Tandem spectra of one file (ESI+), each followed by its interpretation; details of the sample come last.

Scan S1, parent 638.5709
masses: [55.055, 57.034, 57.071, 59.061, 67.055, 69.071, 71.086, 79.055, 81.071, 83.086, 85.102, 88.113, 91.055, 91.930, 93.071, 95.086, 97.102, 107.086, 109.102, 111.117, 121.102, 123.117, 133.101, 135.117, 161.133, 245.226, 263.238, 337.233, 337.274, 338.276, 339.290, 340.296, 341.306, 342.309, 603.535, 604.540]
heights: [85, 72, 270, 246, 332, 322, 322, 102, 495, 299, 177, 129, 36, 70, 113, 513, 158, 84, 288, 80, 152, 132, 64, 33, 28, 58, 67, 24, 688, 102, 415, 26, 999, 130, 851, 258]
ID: Ion formula C39H76NO5+; adduct and structure open. Likely class: Glycerolipids. Elutes at 14.1 min.
Assigned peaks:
- 55.055: C4H7+
- 57.034: C3H5O+
- 57.071: C4H9+
- 67.055: C5H7+
- 69.071: C5H9+
- 71.086: C5H11+
- 79.055: C6H7+
- 81.071: C6H9+
- 83.086: C6H11+
- 85.102: C6H13+
- 93.071: C7H9+
- 95.086: C7H11+
- 97.102: C7H13+
- 107.086: C8H11+
- 109.102: C8H13+
- 111.117: C8H15+
- 121.102: C9H13+
- 123.117: C9H15+
- 133.101: C10H13+
- 245.226: C18H29+
- 263.238: C18H31O+
- 337.274: C21H37O3+
- 339.290: C21H39O3+
- 341.306: C21H41O3+
- 603.535: C39H71O4+ (H2O + NH3 lost)

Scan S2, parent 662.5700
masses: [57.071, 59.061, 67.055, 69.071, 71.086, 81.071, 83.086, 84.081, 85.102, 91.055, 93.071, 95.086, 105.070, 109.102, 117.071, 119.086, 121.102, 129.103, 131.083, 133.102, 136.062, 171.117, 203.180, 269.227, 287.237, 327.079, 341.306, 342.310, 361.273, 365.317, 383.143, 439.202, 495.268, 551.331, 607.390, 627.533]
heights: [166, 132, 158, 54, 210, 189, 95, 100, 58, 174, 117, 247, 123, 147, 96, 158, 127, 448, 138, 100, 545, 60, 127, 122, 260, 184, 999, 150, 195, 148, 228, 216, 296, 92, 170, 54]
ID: Ion formula C41H76NO5+; adduct and structure open. Likely class: Glycerolipids. Elutes at 14.0 min.
Assigned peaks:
- 57.071: C4H9+
- 67.055: C5H7+
- 69.071: C5H9+
- 71.086: C5H11+
- 81.071: C6H9+
- 83.086: C6H11+
- 85.102: C6H13+
- 91.055: C7H7+
- 93.071: C7H9+
- 95.086: C7H11+
- 105.070: C8H9+
- 109.102: C8H13+
- 117.071: C9H9+
- 119.086: C9H11+
- 121.102: C9H13+
- 133.102: C10H13+
- 171.117: C13H15+
- 203.180: C15H23+
- 269.227: C20H29+
- 287.237: C20H31O+
- 341.306: C21H41O3+
- 361.273: C23H37O3+
- 627.533: C41H71O4+ (H2O + NH3 lost)

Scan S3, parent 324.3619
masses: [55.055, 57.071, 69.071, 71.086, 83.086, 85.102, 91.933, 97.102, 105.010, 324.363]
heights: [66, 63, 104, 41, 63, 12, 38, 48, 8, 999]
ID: Ion formula C22H46N+; adduct and structure open. Elutes at 13.8 min.
Assigned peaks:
- 55.055: C4H7+
- 57.071: C4H9+
- 69.071: C5H9+
- 71.086: C5H11+
- 83.086: C6H11+
- 85.102: C6H13+
- 97.102: C7H13+
- 324.363: C22H46N+ precursor

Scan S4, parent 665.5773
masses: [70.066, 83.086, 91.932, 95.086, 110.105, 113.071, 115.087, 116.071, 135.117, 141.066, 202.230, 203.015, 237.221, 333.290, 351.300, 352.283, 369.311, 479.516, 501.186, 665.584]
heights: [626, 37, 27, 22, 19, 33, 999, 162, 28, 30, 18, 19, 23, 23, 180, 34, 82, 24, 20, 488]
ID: Ion C40H77N2O5+, likely [M+H]+ of C40H76N2O5; structure open. Likely class: Carboxylic acids and derivatives. Elutes at 12.9 min.
Possible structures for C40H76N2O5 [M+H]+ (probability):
- CCCCCCCCCCCCCC(CC(=O)NC(CCCN)C(=O)O)OC(=O)CCCCCCCCCC1CC1CCCCCC 0.47
- CCCCCCCCCC=CCCCCCCCC(=O)OC(CCCCCCCC)CCCCCCC(=O)NC(CCCN)C(=O)O 0.12
- CCCCCCC=CCCCCCCCC(=O)OC(CCCCCCCCCC)CCCCCCCC(=O)NC(CCCN)C(=O)O 0.03
- none of these 0.38
Assigned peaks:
- 70.066: C4H8N+
- 115.087: C5H11N2O+
- 116.071: C5H10NO2+
- 351.300: C21H39N2O2+
- 369.311: C21H41N2O3+
- 665.584: C40H77N2O5+ precursor

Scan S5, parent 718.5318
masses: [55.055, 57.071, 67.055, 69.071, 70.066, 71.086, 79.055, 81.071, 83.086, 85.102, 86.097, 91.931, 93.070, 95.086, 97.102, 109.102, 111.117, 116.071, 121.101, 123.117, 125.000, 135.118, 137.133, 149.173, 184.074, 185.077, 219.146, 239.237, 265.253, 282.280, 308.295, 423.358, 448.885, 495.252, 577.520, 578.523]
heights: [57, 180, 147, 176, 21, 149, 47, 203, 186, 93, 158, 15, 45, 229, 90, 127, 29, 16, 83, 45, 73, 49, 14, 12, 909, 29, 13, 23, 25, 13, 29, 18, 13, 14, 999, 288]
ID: Ion formula C39H77NO8P+; adduct and structure open. Likely class: Glycerophospholipids. Elutes at 13.0 min.
Assigned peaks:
- 55.055: C4H7+
- 57.071: C4H9+
- 67.055: C5H7+
- 69.071: C5H9+
- 71.086: C5H11+
- 79.055: C6H7+
- 81.071: C6H9+
- 83.086: C6H11+
- 85.102: C6H13+
- 86.097: C5H12N+
- 93.070: C7H9+
- 95.086: C7H11+
- 97.102: C7H13+
- 109.102: C8H13+
- 121.101: C9H13+
- 123.117: C9H15+
- 125.000: C2H6O4P+
- 135.118: C10H15+
- 577.520: C37H69O4+

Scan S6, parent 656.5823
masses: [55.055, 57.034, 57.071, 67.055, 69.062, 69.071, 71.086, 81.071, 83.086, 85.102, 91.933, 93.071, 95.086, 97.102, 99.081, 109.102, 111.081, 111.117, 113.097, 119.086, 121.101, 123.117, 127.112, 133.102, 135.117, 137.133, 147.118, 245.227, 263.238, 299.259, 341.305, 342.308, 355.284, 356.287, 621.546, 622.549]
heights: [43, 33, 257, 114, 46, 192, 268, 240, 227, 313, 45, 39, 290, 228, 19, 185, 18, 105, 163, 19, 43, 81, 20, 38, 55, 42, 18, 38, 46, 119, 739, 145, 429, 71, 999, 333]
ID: Ion formula C39H78NO6+; adduct and structure open. Elutes at 12.9 min.
Assigned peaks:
- 55.055: C4H7+
- 57.071: C4H9+
- 67.055: C5H7+
- 69.071: C5H9+
- 71.086: C5H11+
- 81.071: C6H9+
- 83.086: C6H11+
- 85.102: C6H13+
- 95.086: C7H11+
- 97.102: C7H13+
- 109.102: C8H13+
- 111.117: C8H15+
- 113.097: C7H13O+
- 121.101: C9H13+
- 123.117: C9H15+
- 135.117: C10H15+
- 137.133: C10H17+
- 263.238: C18H31O+
- 299.259: C18H35O3+
- 341.305: C21H41O3+
- 355.284: C21H39O4+
- 621.546: C39H73O5+ (H2O + NH3 lost)

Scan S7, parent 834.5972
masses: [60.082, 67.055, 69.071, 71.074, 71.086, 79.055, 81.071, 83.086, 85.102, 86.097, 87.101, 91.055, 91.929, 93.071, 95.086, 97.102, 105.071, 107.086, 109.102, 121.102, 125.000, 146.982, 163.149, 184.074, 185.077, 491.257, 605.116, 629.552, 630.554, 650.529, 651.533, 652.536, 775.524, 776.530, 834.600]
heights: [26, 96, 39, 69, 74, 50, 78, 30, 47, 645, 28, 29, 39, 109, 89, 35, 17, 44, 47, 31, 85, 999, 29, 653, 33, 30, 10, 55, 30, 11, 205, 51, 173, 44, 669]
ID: Ion formula C46H86NNaO8P+; adduct and structure open. Likely class: Glycerophospholipids. Elutes at 13.2 min.
Assigned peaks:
- 67.055: C5H7+
- 71.086: C5H11+
- 79.055: C6H7+
- 81.071: C6H9+
- 85.102: C6H13+
- 86.097: C5H12N+
- 93.071: C7H9+
- 95.086: C7H11+
- 107.086: C8H11+
- 109.102: C8H13+
- 146.982: C2H5NaO4P+
- 775.524: C43H77NaO8P+ (C3H9N lost)
- 834.600: C46H86NNaO8P+ precursor

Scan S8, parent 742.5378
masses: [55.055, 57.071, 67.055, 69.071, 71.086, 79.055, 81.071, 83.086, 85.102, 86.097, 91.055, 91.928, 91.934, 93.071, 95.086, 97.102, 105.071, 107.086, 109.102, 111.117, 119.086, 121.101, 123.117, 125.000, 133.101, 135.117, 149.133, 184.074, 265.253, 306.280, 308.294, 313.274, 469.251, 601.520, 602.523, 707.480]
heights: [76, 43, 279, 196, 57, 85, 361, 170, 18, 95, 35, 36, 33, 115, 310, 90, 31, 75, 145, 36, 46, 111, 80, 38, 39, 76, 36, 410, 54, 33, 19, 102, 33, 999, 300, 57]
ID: Ion formula C39H78NNaO8P+; adduct and structure open. Likely class: Glycerophospholipids. This ion alone may not settle the call. Elutes at 12.6 min.
Assigned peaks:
- 55.055: C4H7+
- 57.071: C4H9+
- 67.055: C5H7+
- 69.071: C5H9+
- 71.086: C5H11+
- 79.055: C6H7+
- 81.071: C6H9+
- 83.086: C6H11+
- 86.097: C5H12N+
- 93.071: C7H9+
- 95.086: C7H11+
- 97.102: C7H13+
- 107.086: C8H11+
- 109.102: C8H13+
- 119.086: C9H11+
- 121.101: C9H13+
- 123.117: C9H15+
- 135.117: C10H15+
- 313.274: C19H37O3+
- 601.520: C37H70NaO4+

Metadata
Organism or sample type: Homo sapiens
Instrument: Q-Exactive
Preparation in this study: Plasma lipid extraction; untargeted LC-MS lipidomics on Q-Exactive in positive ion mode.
Clinical group: normal control
Method: positive mode LC-MS, Q-Exactive
Material: plasma
Data set: Systematic analyses of early-stage lung cancer by scRNA-seq and lipidomic reveals aberrant lipid metabolism as detection biomarkers
